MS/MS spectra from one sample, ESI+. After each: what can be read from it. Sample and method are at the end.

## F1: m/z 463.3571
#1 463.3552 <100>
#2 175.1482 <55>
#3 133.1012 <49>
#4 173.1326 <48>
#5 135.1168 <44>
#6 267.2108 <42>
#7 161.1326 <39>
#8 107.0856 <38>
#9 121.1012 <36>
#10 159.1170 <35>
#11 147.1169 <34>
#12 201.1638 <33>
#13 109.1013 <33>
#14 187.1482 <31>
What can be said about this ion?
Tentative composition C32H47O2+. Observed at 7.7 min.

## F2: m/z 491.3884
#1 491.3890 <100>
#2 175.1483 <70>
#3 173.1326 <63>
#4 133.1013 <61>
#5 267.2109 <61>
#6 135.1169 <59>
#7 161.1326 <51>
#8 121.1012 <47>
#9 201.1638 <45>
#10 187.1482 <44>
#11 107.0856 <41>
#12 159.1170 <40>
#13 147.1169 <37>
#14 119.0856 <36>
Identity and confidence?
The ion is C34H51O2+. This ion alone may not settle the call. Observed at 8.1 min.

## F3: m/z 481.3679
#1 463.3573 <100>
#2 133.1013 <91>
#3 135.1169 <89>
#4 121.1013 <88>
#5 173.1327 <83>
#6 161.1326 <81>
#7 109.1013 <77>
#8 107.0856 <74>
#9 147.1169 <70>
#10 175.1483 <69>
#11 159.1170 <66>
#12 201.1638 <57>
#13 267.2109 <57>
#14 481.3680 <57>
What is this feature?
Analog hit: Maslinic acid | CC1(C)CCC2(C(=O)O)CCC3(C)C(=CCC4C5(C)CC(O)C(O)C(C)(C)C5CCC43C)C2C1 | [M+H-H2O]+ | delta +26.0157 | +C2H2. Ion formula C32H49O3+. The formula is firmer than the structure. Observed at 7.8 min.

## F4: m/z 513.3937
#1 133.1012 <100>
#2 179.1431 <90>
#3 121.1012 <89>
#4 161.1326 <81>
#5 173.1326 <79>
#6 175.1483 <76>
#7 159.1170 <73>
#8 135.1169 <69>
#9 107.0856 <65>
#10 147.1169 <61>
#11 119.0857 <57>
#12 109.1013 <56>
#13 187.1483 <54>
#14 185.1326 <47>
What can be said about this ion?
The ion is C33H53O4+. Observed at 7.9 min.

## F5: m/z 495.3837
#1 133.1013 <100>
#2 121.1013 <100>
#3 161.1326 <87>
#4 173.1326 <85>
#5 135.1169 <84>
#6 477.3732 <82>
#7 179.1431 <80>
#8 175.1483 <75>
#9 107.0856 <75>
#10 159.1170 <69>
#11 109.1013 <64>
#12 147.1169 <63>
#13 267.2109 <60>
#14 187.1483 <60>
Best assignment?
The ion is C33H51O3+. Observed at 7.9 min.

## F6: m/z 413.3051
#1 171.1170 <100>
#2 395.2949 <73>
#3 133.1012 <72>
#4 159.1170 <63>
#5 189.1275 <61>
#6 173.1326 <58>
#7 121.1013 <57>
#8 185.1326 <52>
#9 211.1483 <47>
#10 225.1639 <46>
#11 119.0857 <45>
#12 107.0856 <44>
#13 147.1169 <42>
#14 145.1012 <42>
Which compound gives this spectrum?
Likely formula C27H40O3 ([M+H]+, ion C27H41O3+). Observed at 8.1 min.
Candidates for C27H40O3 [M+H]+, with the chance of each: Calcipotriol, C=C1C(=CC=C2CCCC3(C)C2CCC3C(C)C=CC(O)C2CC2)CC(O)CC1O, p=17%; Valenciachrome, CC(C=CC=C(C)C1C=C2C(C)(C)CC(O)CC2(C)O1)=CC=CC=C(C)CCCO, p=9%; C=CCC(C)=CC=CC=C(C)C=CC=C(C)C(O)C=C1C(C)(C)CC(O)CC1(C)O, p=5%; Valenciaxanthin, CC(C=CC=C(C)C=CC12OC1(C)CC(O)CC2(C)C)=CC=CC=C(C)CCCO, p=4%; other, p=65%

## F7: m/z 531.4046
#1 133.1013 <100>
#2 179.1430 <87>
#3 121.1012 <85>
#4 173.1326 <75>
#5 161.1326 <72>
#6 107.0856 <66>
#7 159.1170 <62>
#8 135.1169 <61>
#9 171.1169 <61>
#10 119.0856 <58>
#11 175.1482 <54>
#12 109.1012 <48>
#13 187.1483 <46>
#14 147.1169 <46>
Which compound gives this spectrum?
Likely formula C33H54O5 ([M+H]+, ion C33H55O5+). Observed at 7.9 min.
Candidates for C33H54O5 [M+H]+, with the chance of each: CC=C(C)C(O)C(C)C(O)CC=C(C)C=C(C)CC(C)=CCC=C(C)C(O)C(C)C1CCC(CC)C(=O)O1, p=28%; CCC(C=CC(O)C(C)C=CCO)=CC(C)CC=CC(C)=CC(C)C(=O)C(C)C(O)C(C)CC(C)=CCO, p=17%; CC(=O)OC(C1CC(C)C2C(O1)C(O)C1(C)C3CCC4C(C)(C)C(O)CCC45CC35CCC21C)C(C)(C)C, p=3%; CC=C(C)CC(C)C(O)C(C)C(=O)C(C)C=C(C)C=CCC(C)C=C(C=CC(O)C(C)CCC(=O)O)CC (in silico), p=3%; other, p=49%

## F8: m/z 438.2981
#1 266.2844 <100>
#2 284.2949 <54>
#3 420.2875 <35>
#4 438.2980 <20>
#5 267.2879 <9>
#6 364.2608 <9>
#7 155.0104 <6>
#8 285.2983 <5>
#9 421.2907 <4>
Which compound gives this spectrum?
Level 3: C21H44NO6P | [M+H]+ | LPE O-16:1 or isomer. The chain is known only by its carbons and double bonds. Compound class: ether lysophosphatidylethanolamine. Observed at 7.3 min.

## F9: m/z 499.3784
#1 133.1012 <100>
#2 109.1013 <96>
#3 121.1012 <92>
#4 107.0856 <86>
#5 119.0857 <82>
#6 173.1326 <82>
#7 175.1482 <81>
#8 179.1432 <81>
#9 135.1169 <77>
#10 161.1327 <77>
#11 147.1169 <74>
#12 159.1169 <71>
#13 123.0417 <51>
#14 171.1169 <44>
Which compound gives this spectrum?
The ion is C32H51O4+. Observed at 7.8 min.

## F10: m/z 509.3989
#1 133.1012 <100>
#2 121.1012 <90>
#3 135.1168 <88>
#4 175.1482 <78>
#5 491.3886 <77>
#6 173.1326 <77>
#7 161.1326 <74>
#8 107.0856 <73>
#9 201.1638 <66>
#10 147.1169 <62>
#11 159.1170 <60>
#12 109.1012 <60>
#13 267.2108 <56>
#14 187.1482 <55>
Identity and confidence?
The ion is C34H53O3+. Observed at 8.1 min.

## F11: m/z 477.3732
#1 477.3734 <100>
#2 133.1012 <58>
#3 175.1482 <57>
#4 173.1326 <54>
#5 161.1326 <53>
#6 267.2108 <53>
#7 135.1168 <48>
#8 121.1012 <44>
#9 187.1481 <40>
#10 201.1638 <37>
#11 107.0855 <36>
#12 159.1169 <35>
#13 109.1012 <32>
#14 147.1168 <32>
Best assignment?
The ion is C33H49O2+. This ion alone may not settle the call. May be an in-source fragment of F5. Observed at 7.9 min.

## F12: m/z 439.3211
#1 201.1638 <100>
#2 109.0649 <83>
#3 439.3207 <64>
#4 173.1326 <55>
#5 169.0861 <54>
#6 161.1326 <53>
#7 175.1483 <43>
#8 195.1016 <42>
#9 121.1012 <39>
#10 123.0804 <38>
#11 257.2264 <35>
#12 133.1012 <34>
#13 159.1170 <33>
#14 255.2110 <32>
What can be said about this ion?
The ion is C29H43O3+. Observed at 7.3 min.

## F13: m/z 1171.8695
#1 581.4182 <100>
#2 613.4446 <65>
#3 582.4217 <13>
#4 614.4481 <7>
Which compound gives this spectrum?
Unknown. Observed at 8.2 min.

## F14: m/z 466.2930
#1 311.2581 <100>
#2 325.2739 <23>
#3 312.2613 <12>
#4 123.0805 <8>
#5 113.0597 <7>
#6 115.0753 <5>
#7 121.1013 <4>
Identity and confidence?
The ion is C22H45NO7P+. Class: Glycerophospholipids. Observed at 7.0 min.

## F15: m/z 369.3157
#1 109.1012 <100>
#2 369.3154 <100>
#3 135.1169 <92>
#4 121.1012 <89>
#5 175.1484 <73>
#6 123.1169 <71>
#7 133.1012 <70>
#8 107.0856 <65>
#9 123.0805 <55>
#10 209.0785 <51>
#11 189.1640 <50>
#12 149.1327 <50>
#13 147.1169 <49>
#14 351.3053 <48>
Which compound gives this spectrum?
Tentative composition C26H41O+. Observed at 7.6 min.

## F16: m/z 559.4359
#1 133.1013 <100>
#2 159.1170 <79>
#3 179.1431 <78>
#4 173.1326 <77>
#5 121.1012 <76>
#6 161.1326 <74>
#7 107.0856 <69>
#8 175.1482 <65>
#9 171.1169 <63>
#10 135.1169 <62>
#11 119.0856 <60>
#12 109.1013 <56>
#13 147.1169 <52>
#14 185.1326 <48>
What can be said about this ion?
Likely formula C35H58O5 ([M+H]+, ion C35H59O5+). Class: Prenol lipids. Observed at 8.2 min.
Candidates for C35H58O5 [M+H]+, with the chance of each: CC=C(C)C(O)C(C)C(O)CC=C(C)C=C(C)CC(C)=CCC=C(C)C(O)C(C)C1CCC(CCCC)C(=O)O1, p=15%; other, p=85%

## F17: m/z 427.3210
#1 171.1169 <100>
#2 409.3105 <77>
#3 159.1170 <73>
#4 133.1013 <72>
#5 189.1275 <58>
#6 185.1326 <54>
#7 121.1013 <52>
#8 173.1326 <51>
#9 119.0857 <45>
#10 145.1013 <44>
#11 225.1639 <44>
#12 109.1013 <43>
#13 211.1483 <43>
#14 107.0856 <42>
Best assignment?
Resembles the [M+H-H2O]+ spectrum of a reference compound (CC(CCC(=O)O)C1CCC2C3C(O)CC4CC(=O)CCC4(C)C3CCC12C, m/z 373.2737); the precursor differs by +C4H6. Ion formula C28H43O3+. The formula is firmer than the structure. Observed at 8.2 min.

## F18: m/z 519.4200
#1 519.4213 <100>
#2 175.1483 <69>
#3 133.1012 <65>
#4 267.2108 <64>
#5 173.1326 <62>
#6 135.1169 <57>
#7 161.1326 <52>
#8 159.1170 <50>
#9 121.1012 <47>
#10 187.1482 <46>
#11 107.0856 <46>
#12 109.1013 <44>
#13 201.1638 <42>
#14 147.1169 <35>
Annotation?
The ion is C36H55O2+. This ion alone may not settle the call. Observed at 8.3 min.

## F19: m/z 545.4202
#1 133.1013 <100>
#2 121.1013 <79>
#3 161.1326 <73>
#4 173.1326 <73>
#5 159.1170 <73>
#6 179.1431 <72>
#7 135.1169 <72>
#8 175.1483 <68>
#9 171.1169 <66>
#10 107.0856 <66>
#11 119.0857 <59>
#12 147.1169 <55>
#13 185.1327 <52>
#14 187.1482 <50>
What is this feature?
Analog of 3-O-Acetyl-16alpha-hydroxytrametenolic acid (CC(=O)OC1CCC2(C)C3=C(CCC2C1(C)C)C1(C)CC(O)C(C(CCC=C(C)C)C(=O)O)C1(C)CC3); mass difference +30.0470, +C2H6. Likely C34H56O5, observed as [M+H]+. The scaffold is a hypothesis. Observed at 8.1 min.

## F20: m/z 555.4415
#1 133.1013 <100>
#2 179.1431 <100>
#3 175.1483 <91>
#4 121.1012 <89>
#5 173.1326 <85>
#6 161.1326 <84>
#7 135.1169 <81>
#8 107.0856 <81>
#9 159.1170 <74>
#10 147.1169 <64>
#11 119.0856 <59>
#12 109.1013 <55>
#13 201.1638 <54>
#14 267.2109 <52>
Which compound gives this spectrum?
Level 3: related to the [M+H]+ ion of Dumortierigenin, CC1(C)CC(O)C23CC(OC2=O)C2(C)C(=CCC4C5(C)CCC(O)C(C)(C)C5CCC42C)C3C1, with +C6H12 (+84.0939 Da). Formula C36H58O4, [M+H]+. The scaffold is a hypothesis. Observed at 8.3 min.

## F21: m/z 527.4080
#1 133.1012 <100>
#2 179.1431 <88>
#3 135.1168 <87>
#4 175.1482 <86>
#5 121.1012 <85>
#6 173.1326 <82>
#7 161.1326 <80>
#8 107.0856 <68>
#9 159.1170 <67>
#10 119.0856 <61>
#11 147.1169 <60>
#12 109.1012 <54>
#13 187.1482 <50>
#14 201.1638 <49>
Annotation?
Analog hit: Dehydroeburicoic acid | C=C(CCC(C(=O)O)C1CCC2(C)C3=CCC4C(C)(CCC(O)C4(C)C)C3=CCC12C)C(C)C | [M+H]+ | delta +58.0419 | +C3H6O. Likely C34H54O4, observed as [M+H]+. Treat the relationship as a lead only. Observed at 8.1 min.

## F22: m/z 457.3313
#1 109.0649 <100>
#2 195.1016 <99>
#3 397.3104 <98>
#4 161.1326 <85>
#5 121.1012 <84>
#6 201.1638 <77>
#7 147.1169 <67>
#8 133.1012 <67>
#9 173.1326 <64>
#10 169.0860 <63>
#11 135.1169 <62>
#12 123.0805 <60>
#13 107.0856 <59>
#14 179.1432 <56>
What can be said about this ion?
The ion is C29H45O4+. Observed at 7.3 min.

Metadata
Sample origin: Streptomyces sp.
Instrument: Q Exactive
Preparation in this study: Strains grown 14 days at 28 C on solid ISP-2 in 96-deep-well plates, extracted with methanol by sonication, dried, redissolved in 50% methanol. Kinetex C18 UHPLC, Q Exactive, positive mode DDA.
Time: 14 days
Method: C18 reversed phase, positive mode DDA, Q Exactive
Material: culture extract
Medium: ISP-2 agar
Extract: methanol
Project: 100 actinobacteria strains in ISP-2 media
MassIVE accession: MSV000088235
